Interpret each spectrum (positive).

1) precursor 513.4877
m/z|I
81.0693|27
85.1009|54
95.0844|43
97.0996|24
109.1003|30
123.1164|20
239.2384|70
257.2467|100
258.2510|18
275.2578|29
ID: Ion formula C32H65O4+; adduct and structure open. Confidence 1.00. Eluted at 433 s.
Annotated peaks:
  m/z 275.2578 C16H35O3+
  m/z 257.2467 C16H33O2+
  m/z 123.1164 C9H15+
  m/z 109.1003 C8H13+
  m/z 95.0844 C7H11+
  m/z 85.1009 C6H13+
  m/z 81.0693 C6H9+

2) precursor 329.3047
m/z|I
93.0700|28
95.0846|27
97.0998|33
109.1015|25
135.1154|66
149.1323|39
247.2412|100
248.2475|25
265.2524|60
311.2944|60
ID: Likely formula C20H40O3 ([M+H]+, ion C20H41O3+). Class: Fatty Acyls. Confidence 0.94. Eluted at 437 s.
Annotated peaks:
  m/z 311.2944 C20H39O2+
  m/z 265.2524 C18H33O+
  m/z 247.2412 C18H31+
  m/z 149.1323 C11H17+
  m/z 135.1154 C10H15+
  m/z 109.1015 C8H13+
  m/z 95.0846 C7H11+
  m/z 93.0700 C7H9+
Chance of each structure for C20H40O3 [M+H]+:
  ethyl 12-hydroxyoctadecanoate, CCCCCCC(O)CCCCCCCCCCC(=O)OCC (0.09)
  ethyl 10-hydroxyoctadecanoate, CCCCCCCCC(O)CCCCCCCCC(=O)OCC (0.07)
  ethyl 9-hydroxyoctadecanoate, CCCCCCCCCC(O)CCCCCCCC(=O)OCC (0.06)
  not listed (0.78)

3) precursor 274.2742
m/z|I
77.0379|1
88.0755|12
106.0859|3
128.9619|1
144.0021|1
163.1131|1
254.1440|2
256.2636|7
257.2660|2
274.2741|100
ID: Ion formula C16H36NO2+; adduct and structure open. Confidence 0.99. Eluted at 234 s.
Annotated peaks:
  m/z 274.2741 C16H36NO2+ (precursor)
  m/z 256.2636 C16H34NO+
  m/z 106.0859 C4H12NO2+
  m/z 88.0755 C4H10NO+
Chance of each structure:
  Palmitic acid, CCCCCCCCCCCCCCCC(=O)O as [M+NH4]+ (0.30)
  Lauryldiethanolamine, CCCCCCCCCCCCN(CCO)CCO as [M+H]+ (0.15)
  Methyl pentadecanoate, CCCCCCCCCCCCCCC(=O)OC as [M+NH4]+ (0.08)
  not listed (0.47)

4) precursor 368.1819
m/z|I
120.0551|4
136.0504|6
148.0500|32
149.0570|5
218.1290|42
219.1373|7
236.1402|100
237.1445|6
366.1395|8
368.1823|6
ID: Likely formula C17H25N3O6 ([M+H]+, ion C17H26N3O6+). Class: Pyrimidine nucleosides. Confidence 0.93. Eluted at 175 s.
Annotated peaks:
  m/z 368.1823 C17H26N3O6+ (precursor)
  m/z 236.1402 C14H20O3+•
  m/z 219.1373 C14H19O2+
  m/z 148.0500 C7H6N3O+
  m/z 136.0504 C6H6N3O+
  m/z 120.0551 C6H6N3+
Chance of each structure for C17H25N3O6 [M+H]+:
  CCCCCC(O)c1cnc2ccn(C3OC(CO)C(O)C3O)c(=O)n12 (in silico) (0.15)
  not listed (0.85)

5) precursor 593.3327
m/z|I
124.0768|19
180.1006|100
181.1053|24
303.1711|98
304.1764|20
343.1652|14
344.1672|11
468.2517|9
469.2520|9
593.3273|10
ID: Likely formula C33H44N4O6 ([M+H]+, ion C33H45N4O6+). Class: Tetrapyrroles and derivatives. Confidence 0.94. Eluted at 242 s.
Annotated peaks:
  m/z 593.3273 C33H45N4O6+ (precursor)
  m/z 468.2517 C31H34NO3+
  m/z 344.1672 C14H24N4O6+•
  m/z 343.1652 C19H23N2O4+
  m/z 303.1711 C20H21N3+•
  m/z 180.1006 C10H14NO2+
Chance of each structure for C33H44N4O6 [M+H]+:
  Urobilinogen, CCC1=C(C)C(Cc2[nH]c(Cc3[nH]c(CC4NC(=O)C(C)=C4CC)c(C)c3CCC(=O)O)c(CCC(=O)O)c2C)NC1=O (0.47)
  CCC1=C(C)C(Cc2[nH]c(Cc3[nH]c(CC4NC(=O)C(CC)=C4C)c(C)c3CCC(=O)O)c(CCC(=O)O)c2C)NC1=O (0.14)
  not listed (0.39)

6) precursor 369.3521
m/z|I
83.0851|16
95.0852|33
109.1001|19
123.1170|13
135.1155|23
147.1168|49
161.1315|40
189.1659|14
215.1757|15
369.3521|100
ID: Ion formula C27H45+; adduct and structure open. Class: Steroids and steroid derivatives. Confidence 1.00. Eluted at 571 s.
Annotated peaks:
  m/z 369.3521 C27H45+ (precursor)
  m/z 161.1315 C12H17+
  m/z 147.1168 C11H15+
  m/z 135.1155 C10H15+
  m/z 123.1170 C9H15+
  m/z 109.1001 C8H13+
  m/z 95.0852 C7H11+
  m/z 83.0851 C6H11+

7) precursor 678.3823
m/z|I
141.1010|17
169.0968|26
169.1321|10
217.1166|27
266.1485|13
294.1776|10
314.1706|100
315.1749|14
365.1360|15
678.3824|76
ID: Likely formula C32H51N7O9 ([M+H]+, ion C32H52N7O9+). Class: Polypeptides. Confidence 0.96. Eluted at 162 s.
Annotated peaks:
  m/z 678.3824 C32H52N7O9+ (precursor)
  m/z 266.1485 C13H20N3O3+
  m/z 169.1321 C9H17N2O+
  m/z 169.0968 C8H13N2O2+
  m/z 141.1010 C7H13N2O+
Chance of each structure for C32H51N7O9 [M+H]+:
  CC(N)C(=O)N1CCCC1C(=O)N1CCCC1C(=O)NC(C(=O)N1CCCC1C(=O)N1CCCC1C(=O)NC(C(=O)O)C(C)O)C(C)C (in silico) (0.20)
  not listed (0.80)

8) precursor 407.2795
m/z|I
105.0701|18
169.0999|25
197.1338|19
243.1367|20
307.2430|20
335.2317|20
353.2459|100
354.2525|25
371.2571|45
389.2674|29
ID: Ion formula C24H39O5+; adduct and structure open. Class: Steroids and steroid derivatives. Confidence 1.00. Eluted at 222 s.
Annotated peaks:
  m/z 389.2674 C24H37O4+
  m/z 371.2571 C24H35O3+
  m/z 353.2459 C24H33O2+
  m/z 169.0999 C13H13+
  m/z 105.0701 C8H9+
Chance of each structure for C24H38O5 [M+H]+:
  3-alpha-7-beta-12-keto, CC(CCC(=O)O)C1CCC2C3C(O)CC4CC(O)CCC4(C)C3CC(=O)C12C (0.07)
  7-Ketodeoxycholic acid, CC(CCC(=O)O)C1CCC2C3C(=O)CC4CC(O)CCC4(C)C3CC(O)C12C (0.05)
  not listed (0.88)

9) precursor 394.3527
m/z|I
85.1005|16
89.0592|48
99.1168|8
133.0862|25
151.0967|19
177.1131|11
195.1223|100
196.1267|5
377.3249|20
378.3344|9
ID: Likely formula C21H44O5 ([M+NH4]+, ion C21H48NO5+). Class: Organooxygen compounds. Confidence 0.92. Eluted at 383 s.
Annotated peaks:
  m/z 377.3249 C21H45O5+
  m/z 195.1223 C8H19O5+
  m/z 151.0967 C6H15O4+
  m/z 99.1168 C7H15+
  m/z 85.1005 C6H13+
Chance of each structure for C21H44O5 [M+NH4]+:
  2-[2-[2-(2-tridecoxyethoxy)ethoxy]ethoxy]ethanol, CCCCCCCCCCCCCOCCOCCOCCOCCO (0.30)
  2-[2-[2-[2-(11-methyldodecoxy)ethoxy]ethoxy]ethoxy]ethanol, CC(C)CCCCCCCCCCOCCOCCOCCOCCO (0.05)
  not listed (0.65)

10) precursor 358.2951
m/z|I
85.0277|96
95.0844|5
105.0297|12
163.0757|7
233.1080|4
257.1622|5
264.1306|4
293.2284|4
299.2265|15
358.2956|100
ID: Ion formula C20H40NO4+; adduct and structure open. Class: Fatty Acyls. Confidence 0.96. Eluted at 263 s.
Annotated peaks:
  m/z 358.2956 C20H40NO4+ (precursor)
  m/z 163.0757 C10H11O2+
  m/z 95.0844 C7H11+
  m/z 85.0277 C4H5O2+

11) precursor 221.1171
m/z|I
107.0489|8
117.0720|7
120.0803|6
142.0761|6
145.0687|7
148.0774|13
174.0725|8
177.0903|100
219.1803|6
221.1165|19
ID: Ion formula C13H17O3+; adduct and structure open. Confidence 0.97. Eluted at 177 s.
Annotated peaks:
  m/z 221.1165 C13H17O3+ (precursor)
  m/z 177.0903 C11H13O2+
  m/z 107.0489 C7H7O+

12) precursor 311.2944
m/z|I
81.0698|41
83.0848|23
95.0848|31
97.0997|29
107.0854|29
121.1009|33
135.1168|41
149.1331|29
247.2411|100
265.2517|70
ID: Likely formula C20H38O2 ([M+H]+, ion C20H39O2+). Class: Fatty Acyls. Confidence 0.95. Eluted at 435 s.
Annotated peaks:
  m/z 265.2517 C18H33O+
  m/z 247.2411 C18H31+
  m/z 135.1168 C10H15+
  m/z 121.1009 C9H13+
  m/z 107.0854 C8H11+
  m/z 95.0848 C7H11+
  m/z 83.0848 C6H11+
  m/z 81.0698 C6H9+

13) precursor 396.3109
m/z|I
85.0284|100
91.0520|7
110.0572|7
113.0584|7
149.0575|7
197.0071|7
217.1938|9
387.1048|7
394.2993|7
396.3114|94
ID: Ion formula C23H42NO4+; adduct and structure open. Class: Fatty Acyls. Confidence 0.96. Eluted at 279 s.
Annotated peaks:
  m/z 396.3114 C23H42NO4+ (precursor)
  m/z 217.1938 C16H25+
  m/z 113.0584 C6H9O2+
  m/z 85.0284 C4H5O2+

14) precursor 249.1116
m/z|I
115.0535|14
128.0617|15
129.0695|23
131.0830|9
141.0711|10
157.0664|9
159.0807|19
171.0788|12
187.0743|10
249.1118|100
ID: Ion formula C14H17O4+; adduct and structure open. Confidence 1.00. Eluted at 172 s.
Annotated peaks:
  m/z 249.1118 C14H17O4+ (precursor)
  m/z 187.0743 C12H11O2+
  m/z 159.0807 C11H11O+
  m/z 129.0695 C10H9+
  m/z 128.0617 C10H8+•
  m/z 115.0535 C9H7+

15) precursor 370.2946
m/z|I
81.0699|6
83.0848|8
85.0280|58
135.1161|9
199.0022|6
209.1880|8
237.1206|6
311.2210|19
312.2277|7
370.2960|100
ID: Level 3: CAR 14:1 | C21H39NO4 | [M+H]+. Eluted at 267 s.
Annotated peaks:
  m/z 370.2960 C21H40NO4+ (precursor)
  m/z 311.2210 C18H31O4+
  m/z 135.1161 C10H15+
  m/z 85.0280 C4H5O2+
  m/z 83.0848 C6H11+
  m/z 81.0699 C6H9+

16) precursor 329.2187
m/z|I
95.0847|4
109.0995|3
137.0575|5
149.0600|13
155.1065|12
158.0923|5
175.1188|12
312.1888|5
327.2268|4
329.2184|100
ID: Likely formula C15H28N4O4 ([M+H]+, ion C15H29N4O4+). Class: Carboxylic acids and derivatives. Confidence 0.96. Eluted at 175 s.
Annotated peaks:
  m/z 329.2184 C15H29N4O4+ (precursor)
  m/z 175.1188 C6H15N4O2+
  m/z 158.0923 C6H12N3O2+
  m/z 155.1065 C9H15O2+
  m/z 149.0600 C9H9O2+
  m/z 137.0575 C6H7N3O+•
  m/z 95.0847 C7H11+

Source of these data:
Sample origin: Homo sapiens
MS platform: maXis
Study design: Longitudinal fecal metabolomics of human infant stool samples collected at about months of age. The design is observational, with sample groups such as delivery mode (C-section or vaginal) and recent antibiotic use.
Extract: 90% EtOH
Clinical group: vaginal birth
Treatment: antibiotic use within <6 months
Material: stool
Project: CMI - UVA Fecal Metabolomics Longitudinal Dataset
